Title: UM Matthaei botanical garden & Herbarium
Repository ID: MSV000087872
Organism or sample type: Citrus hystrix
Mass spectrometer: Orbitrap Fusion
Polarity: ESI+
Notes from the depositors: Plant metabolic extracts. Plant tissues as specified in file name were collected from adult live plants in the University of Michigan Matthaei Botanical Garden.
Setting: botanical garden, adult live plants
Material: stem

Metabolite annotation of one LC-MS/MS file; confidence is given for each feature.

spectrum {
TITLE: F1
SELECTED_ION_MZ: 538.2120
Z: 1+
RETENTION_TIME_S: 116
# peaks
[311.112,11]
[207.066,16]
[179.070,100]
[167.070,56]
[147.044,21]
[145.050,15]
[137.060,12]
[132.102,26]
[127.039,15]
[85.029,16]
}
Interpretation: The ion is C22H36NO14+.
Peak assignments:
m/z 85.029 C4H5O2+
m/z 127.039 C6H7O3+
m/z 137.060 C8H9O2+
m/z 145.050 C6H9O4+
m/z 147.044 C9H7O2+
m/z 167.070 C9H11O3+
m/z 179.070 C10H11O3+
m/z 207.066 C11H11O4+
m/z 311.112 C15H19O7+

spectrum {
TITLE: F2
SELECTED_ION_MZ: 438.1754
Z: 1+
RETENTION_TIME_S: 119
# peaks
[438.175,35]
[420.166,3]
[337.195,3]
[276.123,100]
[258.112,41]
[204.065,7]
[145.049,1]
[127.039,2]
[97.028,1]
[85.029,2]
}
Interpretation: The ion is C21H28NO9+. Class: Quinolines and derivatives.
Peak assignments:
m/z 204.065 C11H10NO3+
m/z 258.112 C15H16NO3+
m/z 276.123 C15H18NO4+
m/z 438.175 C21H28NO9+ (precursor)

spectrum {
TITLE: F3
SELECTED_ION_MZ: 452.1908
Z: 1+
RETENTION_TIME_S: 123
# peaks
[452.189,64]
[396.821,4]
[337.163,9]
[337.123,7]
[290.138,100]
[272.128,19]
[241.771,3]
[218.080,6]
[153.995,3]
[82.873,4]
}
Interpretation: C22H30NO9+; most likely C22H29NO9 as [M+H]+. No structure assigned.
Peak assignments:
m/z 218.080 C12H12NO3+
m/z 272.128 C16H18NO3+
m/z 290.138 C16H20NO4+
m/z 452.189 C22H30NO9+ (precursor)

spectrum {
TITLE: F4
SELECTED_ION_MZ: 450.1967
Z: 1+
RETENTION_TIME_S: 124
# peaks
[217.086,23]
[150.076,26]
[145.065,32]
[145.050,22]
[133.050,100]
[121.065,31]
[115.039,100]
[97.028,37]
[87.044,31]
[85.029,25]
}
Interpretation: The ion is C19H32NO11+. Class: Phenols.
Peak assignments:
m/z 85.029 C4H5O2+
m/z 87.044 C4H7O2+
m/z 97.028 C5H5O2+
m/z 115.039 C5H7O3+
m/z 121.065 C8H9O+
m/z 133.050 C5H9O4+
m/z 145.050 C6H9O4+
m/z 145.065 C10H9O+
m/z 150.076 C5H12NO4+
m/z 217.086 C13H13O3+

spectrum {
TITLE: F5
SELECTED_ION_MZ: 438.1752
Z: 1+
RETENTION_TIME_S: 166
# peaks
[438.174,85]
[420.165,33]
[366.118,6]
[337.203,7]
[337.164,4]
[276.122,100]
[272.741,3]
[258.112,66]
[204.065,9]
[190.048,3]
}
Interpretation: C21H28NO9+; most likely C21H27NO9 as [M+H]+. No structure assigned. Class: Quinolines and derivatives.
Peak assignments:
m/z 204.065 C11H10NO3+
m/z 258.112 C15H16NO3+
m/z 276.122 C15H18NO4+
m/z 337.164 C18H25O6+
m/z 366.118 C17H20NO8+
m/z 420.165 C21H26NO8+
m/z 438.174 C21H28NO9+ (precursor)

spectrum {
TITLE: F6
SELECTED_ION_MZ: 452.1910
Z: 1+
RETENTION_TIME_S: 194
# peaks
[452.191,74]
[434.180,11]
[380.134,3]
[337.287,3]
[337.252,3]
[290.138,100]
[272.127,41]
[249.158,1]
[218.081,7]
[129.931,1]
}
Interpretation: The ion is C22H30NO9+.
Peak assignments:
m/z 218.081 C12H12NO3+
m/z 272.127 C16H18NO3+
m/z 290.138 C16H20NO4+
m/z 434.180 C22H28NO8+
m/z 452.191 C22H30NO9+ (precursor)

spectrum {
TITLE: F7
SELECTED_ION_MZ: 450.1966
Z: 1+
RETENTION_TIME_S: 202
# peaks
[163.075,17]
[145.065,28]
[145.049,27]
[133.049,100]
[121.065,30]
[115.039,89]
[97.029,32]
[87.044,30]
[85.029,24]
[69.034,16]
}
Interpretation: [M+NH4]+ of C19H28O11: osmanthuside H, OCC1(O)COC(OCC2OC(OCCc3ccc(O)cc3)C(O)C(O)C2O)C1O, or an isomer much like it. Class: Phenols.
Peak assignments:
m/z 69.034 C4H5O+
m/z 85.029 C4H5O2+
m/z 87.044 C4H7O2+
m/z 97.029 C5H5O2+
m/z 115.039 C5H7O3+
m/z 121.065 C8H9O+
m/z 133.049 C5H9O4+
m/z 145.049 C6H9O4+
m/z 145.065 C10H9O+
m/z 163.075 C10H11O2+

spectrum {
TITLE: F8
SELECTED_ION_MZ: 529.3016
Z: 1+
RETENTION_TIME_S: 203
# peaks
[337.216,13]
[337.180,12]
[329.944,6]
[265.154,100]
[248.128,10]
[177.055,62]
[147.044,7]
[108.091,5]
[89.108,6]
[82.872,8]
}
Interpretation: The ion is C28H41N4O6+.
Peak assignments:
m/z 89.108 C4H13N2+
m/z 147.044 C9H7O2+
m/z 177.055 C10H9O3+
m/z 248.128 C14H18NO3+
m/z 265.154 C14H21N2O3+
m/z 337.180 C22H25O3+
m/z 337.216 C23H29O2+

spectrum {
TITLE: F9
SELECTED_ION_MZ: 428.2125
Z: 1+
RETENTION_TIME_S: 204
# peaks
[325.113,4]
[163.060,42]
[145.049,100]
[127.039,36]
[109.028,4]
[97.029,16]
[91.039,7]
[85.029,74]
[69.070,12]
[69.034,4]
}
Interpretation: C17H34NO11+; most likely C17H30O11 as [M+NH4]+. No structure assigned.
Ranked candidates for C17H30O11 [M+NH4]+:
CC(C)=CCOC1OC(COC2OC(CO)C(O)C(O)C2O)C(O)C(O)C1O, p=0.27
Lentztrehalose B, CC(C)=CCOC1C(CO)OC(OC2OC(CO)C(O)C(O)C2O)C(O)C1O, p=0.03
something else, p=0.70
Peak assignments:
m/z 69.070 C5H9+
m/z 85.029 C4H5O2+
m/z 91.039 C3H7O3+
m/z 97.029 C5H5O2+
m/z 109.028 C6H5O2+
m/z 127.039 C6H7O3+
m/z 145.049 C6H9O4+
m/z 163.060 C6H11O5+

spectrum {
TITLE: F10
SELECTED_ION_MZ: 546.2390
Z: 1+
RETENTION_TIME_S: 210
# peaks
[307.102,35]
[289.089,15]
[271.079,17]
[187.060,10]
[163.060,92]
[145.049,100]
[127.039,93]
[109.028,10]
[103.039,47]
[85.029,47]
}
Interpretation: C21H40NO15+; most likely C21H36O15 as [M+NH4]+. No structure assigned.
Peak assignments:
m/z 85.029 C4H5O2+
m/z 103.039 C4H7O3+
m/z 109.028 C6H5O2+
m/z 127.039 C6H7O3+
m/z 145.049 C6H9O4+
m/z 163.060 C6H11O5+
m/z 187.060 C8H11O5+
m/z 307.102 C12H19O9+

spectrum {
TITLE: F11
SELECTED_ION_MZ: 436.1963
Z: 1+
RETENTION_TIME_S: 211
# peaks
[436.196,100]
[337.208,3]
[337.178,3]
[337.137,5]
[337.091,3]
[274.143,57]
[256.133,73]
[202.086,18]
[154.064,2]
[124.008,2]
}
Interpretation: The ion is C22H30NO8+.
Peak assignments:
m/z 202.086 C12H12NO2+
m/z 256.133 C16H18NO2+
m/z 274.143 C16H20NO3+
m/z 436.196 C22H30NO8+ (precursor)

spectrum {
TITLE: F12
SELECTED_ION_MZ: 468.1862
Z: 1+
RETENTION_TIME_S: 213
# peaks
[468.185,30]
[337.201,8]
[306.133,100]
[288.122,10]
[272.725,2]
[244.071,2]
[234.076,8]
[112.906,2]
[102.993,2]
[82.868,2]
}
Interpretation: The ion is C22H30NO10+. Class: Quinolines and derivatives.
Peak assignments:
m/z 234.076 C12H12NO4+
m/z 306.133 C16H20NO5+
m/z 337.201 C19H29O5+
m/z 468.185 C22H30NO10+ (precursor)

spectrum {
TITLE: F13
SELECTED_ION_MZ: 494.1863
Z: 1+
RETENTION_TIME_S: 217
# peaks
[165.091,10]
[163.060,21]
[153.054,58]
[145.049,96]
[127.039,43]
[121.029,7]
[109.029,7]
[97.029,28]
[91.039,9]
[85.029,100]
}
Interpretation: C20H32NO13+; most likely C20H28O13 as [M+NH4]+. No structure assigned.
Ranked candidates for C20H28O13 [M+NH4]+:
COC(=O)c1ccc(OC2OC(CO)C(O)C(O)C2OC2OC(CO)C(O)C(O)C2O)cc1, p=0.09
COC(=O)c1ccc(OC2OC(CO)C(OC3OC(CO)C(O)C(O)C3O)C(O)C2O)cc1, p=0.07
COC(=O)c1ccccc1OC1OC(COC2OC(CO)C(O)C(O)C2O)C(O)C(O)C1O (in silico), p=0.07
COC(=O)c1ccccc1OC1OC(CO)C(O)C(O)C1OC1OC(CO)C(O)C(O)C1O, p=0.04
COC(=O)c1ccccc1OC1OC(CO)C(OC2OC(CO)C(O)C(O)C2O)C(O)C1O, p=0.03
something else, p=0.70
Peak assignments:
m/z 85.029 C4H5O2+
m/z 91.039 C3H7O3+
m/z 97.029 C5H5O2+
m/z 109.029 C6H5O2+
m/z 121.029 C7H5O2+
m/z 127.039 C6H7O3+
m/z 145.049 C6H9O4+
m/z 153.054 C8H9O3+
m/z 163.060 C6H11O5+
m/z 165.091 C10H13O2+

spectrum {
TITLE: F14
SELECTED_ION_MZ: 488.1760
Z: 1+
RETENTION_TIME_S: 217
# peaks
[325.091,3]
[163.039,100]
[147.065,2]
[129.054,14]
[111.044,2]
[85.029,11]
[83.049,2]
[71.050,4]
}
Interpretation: C21H30NO12+; most likely C21H26O12 as [M+NH4]+. No structure assigned. Class: Coumarins and derivatives.
Ranked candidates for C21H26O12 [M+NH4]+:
CC1OC(OCC2OC(Oc3ccc4ccc(=O)oc4c3)C(O)C(O)C2O)C(O)C(O)C1O, p=0.13
CC1OC(OC2C(Oc3ccc4ccc(=O)oc4c3)OC(CO)C(O)C2O)C(O)C(O)C1O, p=0.10
something else, p=0.77
Peak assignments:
m/z 85.029 C4H5O2+
m/z 129.054 C6H9O3+
m/z 163.039 C9H7O3+

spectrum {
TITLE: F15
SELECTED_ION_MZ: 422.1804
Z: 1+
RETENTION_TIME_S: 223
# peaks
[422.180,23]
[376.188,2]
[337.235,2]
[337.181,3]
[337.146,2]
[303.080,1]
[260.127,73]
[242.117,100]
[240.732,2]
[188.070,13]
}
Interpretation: C21H28NO8+; most likely C21H27NO8 as [M+H]+. No structure assigned.
Peak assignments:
m/z 188.070 C11H10NO2+
m/z 242.117 C15H16NO2+
m/z 260.127 C15H18NO3+
m/z 422.180 C21H28NO8+ (precursor)

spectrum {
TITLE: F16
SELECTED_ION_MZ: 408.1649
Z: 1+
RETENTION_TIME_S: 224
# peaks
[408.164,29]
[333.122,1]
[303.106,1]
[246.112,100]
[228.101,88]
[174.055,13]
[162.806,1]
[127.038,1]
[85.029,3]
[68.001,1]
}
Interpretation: C20H26NO8+; most likely C20H25NO8 as [M+H]+. No structure assigned.
Peak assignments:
m/z 174.055 C10H8NO2+
m/z 228.101 C14H14NO2+
m/z 246.112 C14H16NO3+
m/z 408.164 C20H26NO8+ (precursor)

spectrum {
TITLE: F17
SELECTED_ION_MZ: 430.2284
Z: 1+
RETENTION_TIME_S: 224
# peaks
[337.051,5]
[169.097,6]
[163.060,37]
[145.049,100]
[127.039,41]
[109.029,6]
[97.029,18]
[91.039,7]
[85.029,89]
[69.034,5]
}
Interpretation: C17H36NO11+; most likely C17H32O11 as [M+NH4]+. No structure assigned. Class: Fatty Acyls.
Ranked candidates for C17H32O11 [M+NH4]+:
CCCCCOC1OC(CO)C(OC2OC(CO)C(O)C(O)C2O)C(O)C1O, p=0.06
CCCC(C)OC1OC(COC2OC(CO)C(O)C(O)C2O)C(O)C(O)C1O, p=0.04
Isopentyl gentiobioside, CC(C)CCOC1OC(COC2OC(CO)C(O)C(O)C2O)C(O)C(O)C1O, p=0.03
something else, p=0.87
Peak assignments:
m/z 69.034 C4H5O+
m/z 85.029 C4H5O2+
m/z 91.039 C3H7O3+
m/z 97.029 C5H5O2+
m/z 109.029 C6H5O2+
m/z 127.039 C6H7O3+
m/z 145.049 C6H9O4+
m/z 163.060 C6H11O5+

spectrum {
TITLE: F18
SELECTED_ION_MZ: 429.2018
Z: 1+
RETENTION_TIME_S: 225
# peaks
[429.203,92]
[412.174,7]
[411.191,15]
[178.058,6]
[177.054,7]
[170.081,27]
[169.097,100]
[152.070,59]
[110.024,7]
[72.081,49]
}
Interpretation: C23H29N2O6+; most likely C23H28N2O6 as [M+H]+. No structure assigned.
Peak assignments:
m/z 72.081 C4H10N+
m/z 110.024 C5H4NO2+
m/z 152.070 C8H10NO2+
m/z 169.097 C8H13N2O2+
m/z 170.081 C8H12NO3+
m/z 177.054 C10H9O3+
m/z 411.191 C23H27N2O5+
m/z 412.174 C23H26NO6+
m/z 429.203 C23H29N2O6+ (precursor)

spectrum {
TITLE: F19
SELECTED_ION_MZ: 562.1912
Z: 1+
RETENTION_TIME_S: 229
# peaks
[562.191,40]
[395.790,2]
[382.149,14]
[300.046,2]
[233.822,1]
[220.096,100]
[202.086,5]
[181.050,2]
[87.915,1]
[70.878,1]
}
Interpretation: The ion is C27H32NO12+.
Peak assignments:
m/z 202.086 C12H12NO2+
m/z 220.096 C12H14NO3+
m/z 382.149 C18H24NO8+
m/z 562.191 C27H32NO12+ (precursor)

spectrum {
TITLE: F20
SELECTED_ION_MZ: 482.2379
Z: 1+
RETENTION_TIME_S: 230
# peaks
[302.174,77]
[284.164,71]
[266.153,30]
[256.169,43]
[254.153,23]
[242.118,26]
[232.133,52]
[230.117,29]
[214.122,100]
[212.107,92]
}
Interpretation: C24H36NO9+; most likely C24H35NO9 as [M+H]+. No structure assigned.
Peak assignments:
m/z 212.107 C14H14NO+
m/z 214.122 C14H16NO+
m/z 230.117 C14H16NO2+
m/z 232.133 C14H18NO2+
m/z 242.118 C15H16NO2+
m/z 254.153 C17H20NO+
m/z 256.169 C17H22NO+
m/z 284.164 C18H22NO2+
m/z 302.174 C18H24NO3+
